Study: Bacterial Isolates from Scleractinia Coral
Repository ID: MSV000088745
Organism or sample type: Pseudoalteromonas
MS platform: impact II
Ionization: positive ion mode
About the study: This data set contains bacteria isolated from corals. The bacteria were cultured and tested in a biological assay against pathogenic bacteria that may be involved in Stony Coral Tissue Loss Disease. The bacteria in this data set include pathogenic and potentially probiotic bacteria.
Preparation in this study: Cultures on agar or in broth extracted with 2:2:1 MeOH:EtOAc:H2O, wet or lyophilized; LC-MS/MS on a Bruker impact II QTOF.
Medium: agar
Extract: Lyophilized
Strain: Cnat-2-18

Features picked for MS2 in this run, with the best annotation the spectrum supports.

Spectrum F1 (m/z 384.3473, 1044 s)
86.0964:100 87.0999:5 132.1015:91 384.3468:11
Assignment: Composition C23H46NO3+; not identified further. Class: Carboxylic acids and derivatives. Possibly formed in the source. Confidence 1.00.
Peak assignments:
  86.0964 C5H12N+
  132.1015 C6H14NO2+
  384.3468 C23H46NO3+ (precursor)

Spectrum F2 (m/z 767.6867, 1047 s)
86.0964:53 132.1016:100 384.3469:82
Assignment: Composition C46H91N2O6+; not identified further. Class: Carboxylic acids and derivatives. Confidence 0.99.
Peak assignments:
  86.0964 C5H12N+
  132.1016 C6H14NO2+
  384.3469 C23H46NO3+

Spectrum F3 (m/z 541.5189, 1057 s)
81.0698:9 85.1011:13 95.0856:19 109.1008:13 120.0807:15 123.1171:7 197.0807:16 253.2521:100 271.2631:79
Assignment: Possibly a dimer, [2M+H]+, monomer C17H34O2 (ion C34H69O4+).
Peak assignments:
  81.0698 C6H9+
  85.1011 C6H13+
  95.0856 C7H11+
  109.1008 C8H13+
  123.1171 C9H15+
  253.2521 C17H33O+
  271.2631 C17H35O2+

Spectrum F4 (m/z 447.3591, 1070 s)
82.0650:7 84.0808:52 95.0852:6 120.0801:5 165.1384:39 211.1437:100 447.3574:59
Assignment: Best ion formula, uncertain: C27H47N2O3+. Confidence 0.86.
Peak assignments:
  82.0650 C5H8N+
  84.0808 C5H10N+
  95.0852 C7H11+
  120.0801 C8H10N+
  165.1384 C10H17N2+
  211.1437 C11H19N2O2+
  447.3574 C27H47N2O3+ (precursor)

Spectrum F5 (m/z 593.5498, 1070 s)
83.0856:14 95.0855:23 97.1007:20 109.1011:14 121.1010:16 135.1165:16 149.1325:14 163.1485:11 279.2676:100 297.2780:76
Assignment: Composition C38H73O4+; not identified further. Confidence 0.97.
Peak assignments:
  83.0856 C6H11+
  95.0855 C7H11+
  97.1007 C7H13+
  109.1011 C8H13+
  121.1010 C9H13+
  135.1165 C10H15+
  149.1325 C11H17+
  163.1485 C12H19+
  279.2676 C19H35O+
  297.2780 C19H37O2+

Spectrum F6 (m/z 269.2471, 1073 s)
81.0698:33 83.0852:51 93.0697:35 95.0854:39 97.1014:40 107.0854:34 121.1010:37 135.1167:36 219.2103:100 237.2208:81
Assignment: Composition C17H33O2+; not identified further. Possibly formed in the source. Confidence 1.00.
Peak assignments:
  81.0698 C6H9+
  83.0852 C6H11+
  93.0697 C7H9+
  95.0854 C7H11+
  97.1014 C7H13+
  107.0854 C8H11+
  121.1010 C9H13+
  135.1167 C10H15+
  219.2103 C16H27+
  237.2208 C16H29O+

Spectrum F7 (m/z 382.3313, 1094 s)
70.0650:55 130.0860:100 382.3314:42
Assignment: Ion C23H44NO3+, likely [M+H]+ of C23H43NO3; structure open. Confidence 0.97.
Peak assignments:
  70.0650 C4H8N+
  130.0860 C6H12NO2+
  382.3314 C23H44NO3+ (precursor)

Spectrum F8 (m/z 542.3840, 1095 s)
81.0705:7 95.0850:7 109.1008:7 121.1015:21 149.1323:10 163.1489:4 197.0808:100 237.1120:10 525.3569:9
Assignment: Ion C33H52NO5+, likely [M+NH4]+ of C33H48O5; structure open. Confidence 0.72.
Peak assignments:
  81.0705 C6H9+
  95.0850 C7H11+
  109.1008 C8H13+
  121.1015 C9H13+
  149.1323 C11H17+
  163.1489 C12H19+
  197.0808 C10H13O4+
  237.1120 C13H17O4+
  525.3569 C33H49O5+

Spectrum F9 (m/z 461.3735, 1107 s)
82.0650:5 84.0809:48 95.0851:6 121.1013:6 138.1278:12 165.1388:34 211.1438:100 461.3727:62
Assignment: Composition C28H49N2O3+; not identified further. Confidence 0.96.
Peak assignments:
  82.0650 C5H8N+
  84.0809 C5H10N+
  95.0851 C7H11+
  121.1013 C9H13+
  138.1278 C9H16N+
  165.1388 C10H17N2+
  211.1438 C11H19N2O2+
  461.3727 C28H49N2O3+ (precursor)

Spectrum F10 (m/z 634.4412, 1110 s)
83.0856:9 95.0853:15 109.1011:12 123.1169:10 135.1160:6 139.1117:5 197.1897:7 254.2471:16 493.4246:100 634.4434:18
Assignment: PE 28:1, C33H64NO8P, [M+H]+; phosphatidylethanolamine by its class-specific fragments. Sum composition; the individual chains are not resolved.
Peak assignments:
  83.0856 C6H11+
  95.0853 C7H11+
  109.1011 C8H13+
  123.1169 C9H15+
  135.1160 C10H15+
  139.1117 C9H15O+
  197.1897 C13H25O+
  254.2471 C16H32NO+
  493.4246 C31H57O4+
  634.4434 C33H65NO8P+ (precursor)

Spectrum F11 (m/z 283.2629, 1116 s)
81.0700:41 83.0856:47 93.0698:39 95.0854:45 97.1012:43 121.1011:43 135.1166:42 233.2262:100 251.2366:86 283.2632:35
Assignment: Composition C18H35O2+; not identified further. Class: Fatty Acyls. Confidence 1.00.
Peak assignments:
  81.0700 C6H9+
  83.0856 C6H11+
  93.0698 C7H9+
  95.0854 C7H11+
  97.1012 C7H13+
  121.1011 C9H13+
  135.1166 C10H15+
  233.2262 C17H29+
  251.2366 C17H31O+
  283.2632 C18H35O2+ (precursor)

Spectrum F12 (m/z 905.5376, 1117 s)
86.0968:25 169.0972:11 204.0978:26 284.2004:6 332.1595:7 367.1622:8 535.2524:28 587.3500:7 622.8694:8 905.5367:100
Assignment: Not annotated.
